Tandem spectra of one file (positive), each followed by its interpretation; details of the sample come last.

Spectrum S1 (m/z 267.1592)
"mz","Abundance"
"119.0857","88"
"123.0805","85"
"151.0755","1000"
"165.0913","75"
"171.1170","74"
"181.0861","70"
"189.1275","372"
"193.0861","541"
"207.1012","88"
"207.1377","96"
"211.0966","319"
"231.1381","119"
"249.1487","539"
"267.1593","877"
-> C15H23O4+; most likely C15H22O4 as [M+H]+. No structure assigned. RT = 6.8 min.
Peak formulas, by exact mass: 267.1593 C15H23O4+ (precursor); 249.1487 C15H21O3+ (H2O lost); 231.1381 C15H19O2+ (2 H2O lost); 211.0966 C11H15O4+ (C4H8 lost); 207.1377 C13H19O2+ (C2H4O2 lost); 207.1012 C12H15O3+ (C3H8O lost); 193.0861 C11H13O3+ (C4H10O lost); 189.1275 C13H17O+ (C2H6O3 lost); 181.0861 C10H13O3+ (C5H10O lost); 171.1170 C13H15+ (C2H8O4 lost); 165.0913 C10H13O2+; 151.0755 C9H11O2+; 123.0805 C8H11O+; 119.0857 C9H11+

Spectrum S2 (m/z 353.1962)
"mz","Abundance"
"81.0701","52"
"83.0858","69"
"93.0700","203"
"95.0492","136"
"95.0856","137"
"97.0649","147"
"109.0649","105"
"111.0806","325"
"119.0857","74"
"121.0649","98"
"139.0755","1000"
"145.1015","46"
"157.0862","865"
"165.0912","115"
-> C19H29O6+; most likely C19H28O6 as [M+H]+. No structure assigned. RT = 6.8 min.
Peak formulas, by exact mass: 165.0912 C10H13O2+; 157.0862 C8H13O3+; 139.0755 C8H11O2+; 121.0649 C8H9O+; 119.0857 C9H11+; 111.0806 C7H11O+; 109.0649 C7H9O+; 97.0649 C6H9O+; 95.0856 C7H11+; 95.0492 C6H7O+; 93.0700 C7H9+; 83.0858 C6H11+; 81.0701 C6H9+

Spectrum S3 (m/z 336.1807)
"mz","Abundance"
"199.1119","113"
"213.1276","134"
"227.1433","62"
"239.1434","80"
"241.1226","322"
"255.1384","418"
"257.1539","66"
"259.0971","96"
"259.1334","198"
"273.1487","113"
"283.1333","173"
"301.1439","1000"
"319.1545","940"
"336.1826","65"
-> C18H26NO5+; most likely C18H22O5 as [M+NH4]+. No structure assigned. RT = 6.9 min.
Peak formulas, by exact mass: 336.1826 C18H26NO5+ (precursor); 319.1545 C18H23O5+ (NH3 lost); 301.1439 C18H21O4+ (H2O + NH3 lost); 283.1333 C18H19O3+ (2 H2O + NH3 lost); 273.1487 C17H21O3+ (CH5NO2 lost); 259.1334 C16H19O3+ (C2H7NO2 lost); 259.0971 C15H15O4+ (C3H11NO lost); 257.1539 C17H21O2+ (CH5NO3 lost); 255.1384 C17H19O2+ (CH7NO3 lost); 241.1226 C16H17O2+ (C2H9NO3 lost); 239.1434 C17H19O+ (CH7NO4 lost); 227.1433 C16H19O+; 213.1276 C15H17O+; 199.1119 C14H15O+

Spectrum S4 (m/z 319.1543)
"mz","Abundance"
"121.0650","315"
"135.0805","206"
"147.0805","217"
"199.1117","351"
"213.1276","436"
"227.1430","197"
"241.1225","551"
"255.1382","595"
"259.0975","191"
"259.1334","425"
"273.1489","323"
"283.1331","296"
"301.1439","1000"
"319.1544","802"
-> The ion is C18H23O5+. May be an in-source fragment of S3. RT = 6.9 min.
Peak formulas, by exact mass: 319.1544 C18H23O5+ (precursor); 301.1439 C18H21O4+ (H2O lost); 283.1331 C18H19O3+ (2 H2O lost); 273.1489 C17H21O3+ (CH2O2 lost); 259.1334 C16H19O3+ (C2H4O2 lost); 259.0975 C15H15O4+ (C3H8O lost); 255.1382 C17H19O2+ (CH2O2 + H2O lost); 241.1225 C16H17O2+ (C2H6O3 lost); 227.1430 C16H19O+ (C2H4O4 lost); 213.1276 C15H17O+; 199.1117 C14H15O+; 147.0805 C10H11O+; 135.0805 C9H11O+; 121.0650 C8H9O+

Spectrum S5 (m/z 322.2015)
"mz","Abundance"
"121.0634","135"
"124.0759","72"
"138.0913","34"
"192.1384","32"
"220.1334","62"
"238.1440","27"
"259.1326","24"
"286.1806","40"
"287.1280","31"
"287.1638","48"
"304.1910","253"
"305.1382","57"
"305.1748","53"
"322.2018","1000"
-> The ion is C18H28NO4+. RT = 6.9 min.
Peak formulas, by exact mass: 322.2018 C18H28NO4+ (precursor); 305.1748 C18H25O4+ (NH3 lost); 304.1910 C18H26NO3+ (H2O lost); 287.1638 C18H23O3+ (H2O + NH3 lost); 286.1806 C18H24NO2+ (2 H2O lost); 259.1326 C16H19O3+ (C2H9NO lost); 238.1440 C13H20NO3+ (C5H8O lost); 220.1334 C13H18NO2+; 192.1384 C12H18NO+; 138.0913 C8H12NO+; 124.0759 C7H10NO+

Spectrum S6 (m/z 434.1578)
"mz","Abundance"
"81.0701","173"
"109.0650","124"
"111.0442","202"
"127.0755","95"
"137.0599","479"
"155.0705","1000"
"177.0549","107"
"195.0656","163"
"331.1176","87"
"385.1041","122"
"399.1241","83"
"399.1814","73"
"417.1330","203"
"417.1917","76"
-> C19H29ClNO8+; most likely C19H25ClO8 as [M+NH4]+. No structure assigned. RT = 6.9 min.
Peak formulas, by exact mass: 195.0656 C10H11O4+; 177.0549 C10H9O3+; 155.0705 C8H11O3+; 137.0599 C8H9O2+; 127.0755 C7H11O2+; 111.0442 C6H7O2+; 109.0650 C7H9O+; 81.0701 C6H9+

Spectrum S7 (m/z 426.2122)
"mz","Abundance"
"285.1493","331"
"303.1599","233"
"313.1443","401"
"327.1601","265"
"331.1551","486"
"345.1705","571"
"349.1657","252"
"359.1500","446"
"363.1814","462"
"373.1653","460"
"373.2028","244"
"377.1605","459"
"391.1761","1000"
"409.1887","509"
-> C21H32NO8+; most likely C21H28O8 as [M+NH4]+. No structure assigned. RT = 6.9 min.
Peak formulas, by exact mass: 391.1761 C21H27O7+ (H2O + NH3 lost); 377.1605 C20H25O7+ (CH7NO lost); 373.1653 C21H25O6+ (2 H2O + NH3 lost); 363.1814 C20H27O6+ (CH5NO2 lost); 359.1500 C20H23O6+ (CH9NO2 lost); 349.1657 C19H25O6+ (C2H7NO2 lost); 345.1705 C20H25O5+ (CH7NO3 lost); 331.1551 C19H23O5+ (C2H9NO3 lost); 327.1601 C20H23O4+ (CH9NO4 lost); 313.1443 C19H21O4+; 303.1599 C18H23O4+; 285.1493 C18H21O3+

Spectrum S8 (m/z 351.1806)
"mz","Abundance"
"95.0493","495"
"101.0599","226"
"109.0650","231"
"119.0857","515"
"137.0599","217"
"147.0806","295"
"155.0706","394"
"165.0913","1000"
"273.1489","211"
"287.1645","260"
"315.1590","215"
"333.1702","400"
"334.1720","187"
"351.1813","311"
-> The ion is C19H27O6+. RT = 7.0 min.
Peak formulas, by exact mass: 351.1813 C19H27O6+ (precursor); 333.1702 C19H25O5+ (H2O lost); 315.1590 C19H23O4+ (2 H2O lost); 287.1645 C18H23O3+ (CH2O2 + H2O lost); 273.1489 C17H21O3+ (C2H6O3 lost); 165.0913 C10H13O2+; 155.0706 C8H11O3+; 147.0806 C10H11O+; 137.0599 C8H9O2+; 119.0857 C9H11+; 109.0650 C7H9O+; 101.0599 C5H9O2+; 95.0493 C6H7O+

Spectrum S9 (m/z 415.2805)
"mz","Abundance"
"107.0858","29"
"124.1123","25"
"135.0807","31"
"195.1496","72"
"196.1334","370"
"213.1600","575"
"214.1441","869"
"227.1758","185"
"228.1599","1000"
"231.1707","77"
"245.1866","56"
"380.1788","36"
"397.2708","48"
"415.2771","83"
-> C21H39N2O6+; most likely C21H38N2O6 as [M+H]+. No structure assigned. RT = 7.0 min.
Peak formulas, by exact mass: 415.2771 C21H39N2O6+ (precursor); 397.2708 C21H37N2O5+ (H2O lost); 245.1866 C12H25N2O3+; 231.1707 C11H23N2O3+; 228.1599 C12H22NO3+; 227.1758 C12H23N2O2+; 214.1441 C11H20NO3+; 213.1600 C11H21N2O2+; 196.1334 C11H18NO2+; 195.1496 C11H19N2O+

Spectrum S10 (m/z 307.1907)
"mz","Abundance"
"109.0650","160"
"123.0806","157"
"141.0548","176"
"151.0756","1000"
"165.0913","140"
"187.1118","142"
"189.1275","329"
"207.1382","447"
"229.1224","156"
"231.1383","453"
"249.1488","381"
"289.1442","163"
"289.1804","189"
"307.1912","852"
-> The ion is C18H27O4+. RT = 7.0 min.
Peak formulas, by exact mass: 307.1912 C18H27O4+ (precursor); 289.1804 C18H25O3+ (H2O lost); 249.1488 C15H21O3+ (C3H6O lost); 231.1383 C15H19O2+ (C3H8O2 lost); 229.1224 C15H17O2+ (C3H10O2 lost); 207.1382 C13H19O2+; 189.1275 C13H17O+; 187.1118 C13H15O+; 165.0913 C10H13O2+; 151.0756 C9H11O2+; 141.0548 C7H9O3+; 123.0806 C8H11O+; 109.0650 C7H9O+

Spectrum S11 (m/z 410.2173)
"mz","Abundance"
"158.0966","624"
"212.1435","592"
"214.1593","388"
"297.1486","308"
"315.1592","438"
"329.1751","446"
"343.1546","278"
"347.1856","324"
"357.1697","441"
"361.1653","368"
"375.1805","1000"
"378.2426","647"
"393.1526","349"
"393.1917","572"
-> The ion is C21H32NO7+. RT = 7.0 min.
Peak formulas, by exact mass: 393.1917 C21H29O7+ (NH3 lost); 375.1805 C21H27O6+ (H2O + NH3 lost); 361.1653 C20H25O6+ (CH7NO lost); 357.1697 C21H25O5+ (2 H2O + NH3 lost); 347.1856 C20H27O5+ (CH5NO2 lost); 343.1546 C20H23O5+ (CH9NO2 lost); 329.1751 C20H25O4+ (CH7NO3 lost); 315.1592 C19H23O4+ (C2H9NO3 lost); 297.1486 C19H21O3+; 214.1593 C15H20N+; 212.1435 C15H18N+; 158.0966 C11H12N+

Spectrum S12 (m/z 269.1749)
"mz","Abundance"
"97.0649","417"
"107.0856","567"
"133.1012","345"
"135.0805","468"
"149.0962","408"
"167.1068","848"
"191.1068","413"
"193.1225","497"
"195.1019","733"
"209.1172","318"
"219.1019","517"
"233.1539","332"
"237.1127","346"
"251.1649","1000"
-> C15H25O4+; most likely C15H24O4 as [M+H]+. No structure assigned. RT = 7.0 min.
Chance of each structure for C15H24O4 [M+H]+: CC1CCC2C(C)COC3OC4(C)CCC1C32OO4 (0.15); not listed (0.85)
Peak formulas, by exact mass: 251.1649 C15H23O3+ (H2O lost); 233.1539 C15H21O2+ (2 H2O lost); 209.1172 C12H17O3+ (C3H8O lost); 195.1019 C11H15O3+ (C4H10O lost); 193.1225 C12H17O2+ (C3H8O2 lost); 191.1068 C12H15O2+ (C3H10O2 lost); 167.1068 C10H15O2+; 149.0962 C10H13O+; 135.0805 C9H11O+; 133.1012 C10H13+; 107.0856 C8H11+; 97.0649 C6H9O+

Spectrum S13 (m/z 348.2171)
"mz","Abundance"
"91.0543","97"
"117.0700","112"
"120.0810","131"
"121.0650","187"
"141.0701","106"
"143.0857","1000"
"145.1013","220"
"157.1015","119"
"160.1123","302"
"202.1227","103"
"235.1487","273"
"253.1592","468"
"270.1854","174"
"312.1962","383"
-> The ion is C20H30NO4+. RT = 7.0 min.
Peak formulas, by exact mass: 312.1962 C20H26NO2+ (2 H2O lost); 270.1854 C18H24NO+ (C2H6O3 lost); 253.1592 C18H21O+ (C2H9NO3 lost); 235.1487 C18H19+; 202.1227 C13H16NO+; 160.1123 C11H14N+; 157.1015 C12H13+; 143.0857 C11H11+; 141.0701 C11H9+; 121.0650 C8H9O+; 120.0810 C8H10N+; 117.0700 C9H9+; 91.0543 C7H7+

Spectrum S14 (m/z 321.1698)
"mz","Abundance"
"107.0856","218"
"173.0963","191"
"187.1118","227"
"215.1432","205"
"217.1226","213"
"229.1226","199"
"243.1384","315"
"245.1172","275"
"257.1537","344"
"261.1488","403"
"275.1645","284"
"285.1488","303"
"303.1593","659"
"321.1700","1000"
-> The ion is C18H25O5+. RT = 7.1 min.
Peak formulas, by exact mass: 321.1700 C18H25O5+ (precursor); 303.1593 C18H23O4+ (H2O lost); 285.1488 C18H21O3+ (2 H2O lost); 275.1645 C17H23O3+ (CH2O2 lost); 261.1488 C16H21O3+ (C2H4O2 lost); 257.1537 C17H21O2+ (CH2O2 + H2O lost); 245.1172 C15H17O3+ (C3H8O2 lost); 243.1384 C16H19O2+ (C2H6O3 lost); 229.1226 C15H17O2+ (C3H8O3 lost); 217.1226 C14H17O2+; 215.1432 C15H19O+; 187.1118 C13H15O+; 173.0963 C12H13O+; 107.0856 C8H11+

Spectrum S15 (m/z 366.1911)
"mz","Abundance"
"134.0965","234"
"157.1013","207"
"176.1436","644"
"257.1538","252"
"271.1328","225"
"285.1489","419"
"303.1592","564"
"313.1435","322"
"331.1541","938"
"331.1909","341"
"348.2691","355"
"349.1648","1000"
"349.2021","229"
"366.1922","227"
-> The ion is C19H28NO6+. RT = 7.1 min.
Peak formulas, by exact mass: 366.1922 C19H28NO6+ (precursor); 349.1648 C19H25O6+ (NH3 lost); 331.1541 C19H23O5+ (H2O + NH3 lost); 313.1435 C19H21O4+ (2 H2O + NH3 lost); 303.1592 C18H23O4+ (CH5NO2 lost); 285.1489 C18H21O3+ (CH7NO3 lost); 271.1328 C17H19O3+ (C2H9NO3 lost); 257.1538 C17H21O2+; 176.1436 C12H18N+; 157.1013 C12H13+

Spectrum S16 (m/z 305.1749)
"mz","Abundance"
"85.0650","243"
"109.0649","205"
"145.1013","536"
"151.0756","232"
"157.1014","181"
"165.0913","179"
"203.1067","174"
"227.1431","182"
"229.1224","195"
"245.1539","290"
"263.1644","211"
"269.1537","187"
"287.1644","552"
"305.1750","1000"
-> The ion is C18H25O4+. RT = 7.1 min.
Peak formulas, by exact mass: 305.1750 C18H25O4+ (precursor); 287.1644 C18H23O3+ (H2O lost); 269.1537 C18H21O2+ (2 H2O lost); 263.1644 C16H23O3+ (C2H2O lost); 245.1539 C16H21O2+ (C2H4O2 lost); 229.1224 C15H17O2+ (C3H8O2 lost); 227.1431 C16H19O+ (C2H6O3 lost); 203.1067 C13H15O2+; 165.0913 C10H13O2+; 157.1014 C12H13+; 151.0756 C9H11O2+; 109.0649 C7H9O+; 85.0650 C5H9O+

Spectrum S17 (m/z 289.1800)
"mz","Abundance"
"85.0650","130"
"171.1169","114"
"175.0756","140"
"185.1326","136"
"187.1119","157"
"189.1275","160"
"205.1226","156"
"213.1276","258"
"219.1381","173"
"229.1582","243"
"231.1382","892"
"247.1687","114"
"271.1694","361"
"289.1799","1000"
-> The ion is C18H25O3+. RT = 7.1 min.
Peak formulas, by exact mass: 289.1799 C18H25O3+ (precursor); 271.1694 C18H23O2+ (H2O lost); 247.1687 C16H23O2+ (C2H2O lost); 231.1382 C15H19O2+ (C3H6O lost); 229.1582 C16H21O+ (C2H4O2 lost); 219.1381 C14H19O2+ (C4H6O lost); 213.1276 C15H17O+ (C3H8O2 lost); 205.1226 C13H17O2+ (C5H8O lost); 189.1275 C13H17O+; 187.1119 C13H15O+; 185.1326 C14H17+; 175.0756 C11H11O2+; 171.1169 C13H15+; 85.0650 C5H9O+

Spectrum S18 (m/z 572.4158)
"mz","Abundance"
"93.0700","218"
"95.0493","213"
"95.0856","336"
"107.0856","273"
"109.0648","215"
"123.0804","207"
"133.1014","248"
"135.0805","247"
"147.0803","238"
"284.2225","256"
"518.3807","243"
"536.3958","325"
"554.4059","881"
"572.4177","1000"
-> C31H58NO8+; most likely C31H57NO8 as [M+H]+. No structure assigned. RT = 7.1 min.
Peak formulas, by exact mass: 572.4177 C31H58NO8+ (precursor); 554.4059 C31H56NO7+ (H2O lost); 536.3958 C31H54NO6+ (2 H2O lost); 284.2225 C16H30NO3+; 147.0803 C10H11O+; 135.0805 C9H11O+; 133.1014 C10H13+; 123.0804 C8H11O+; 109.0648 C7H9O+; 107.0856 C8H11+; 95.0856 C7H11+; 95.0493 C6H7O+; 93.0700 C7H9+

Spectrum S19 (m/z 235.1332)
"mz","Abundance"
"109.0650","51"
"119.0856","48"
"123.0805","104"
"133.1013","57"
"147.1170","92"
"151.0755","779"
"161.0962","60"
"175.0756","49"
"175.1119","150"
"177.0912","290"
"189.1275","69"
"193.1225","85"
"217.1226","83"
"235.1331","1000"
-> The ion is C14H19O3+. RT = 7.1 min.
Peak formulas, by exact mass: 235.1331 C14H19O3+ (precursor); 217.1226 C14H17O2+ (H2O lost); 193.1225 C12H17O2+ (C2H2O lost); 189.1275 C13H17O+ (CH2O2 lost); 177.0912 C11H13O2+ (C3H6O lost); 175.1119 C12H15O+ (C2H4O2 lost); 175.0756 C11H11O2+ (C3H8O lost); 161.0962 C11H13O+ (C3H6O2 lost); 151.0755 C9H11O2+ (C5H8O lost); 147.1170 C11H15+ (C3H4O3 lost); 133.1013 C10H13+; 123.0805 C8H11O+; 119.0856 C9H11+; 109.0650 C7H9O+

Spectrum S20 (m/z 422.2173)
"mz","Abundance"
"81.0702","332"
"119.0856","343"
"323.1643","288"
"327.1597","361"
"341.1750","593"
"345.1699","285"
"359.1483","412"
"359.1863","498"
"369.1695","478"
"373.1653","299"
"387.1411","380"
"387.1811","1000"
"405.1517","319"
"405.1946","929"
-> C22H32NO7+; most likely C22H28O7 as [M+NH4]+. No structure assigned. RT = 7.1 min.
Peak formulas, by exact mass: 387.1811 C22H27O6+ (H2O + NH3 lost); 373.1653 C21H25O6+ (CH7NO lost); 369.1695 C22H25O5+ (2 H2O + NH3 lost); 359.1863 C21H27O5+ (CH5NO2 lost); 359.1483 C20H23O6+ (C2H9NO lost); 345.1699 C20H25O5+ (C2H7NO2 lost); 341.1750 C21H25O4+ (CH7NO3 lost); 327.1597 C20H23O4+ (C2H9NO3 lost); 323.1643 C21H23O3+ (CH9NO4 lost); 119.0856 C9H11+; 81.0702 C6H9+

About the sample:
Source given for the study: Ocean Environmental Samples
Mass spectrometer: Q Exactive
Method: Q Exactive
Title: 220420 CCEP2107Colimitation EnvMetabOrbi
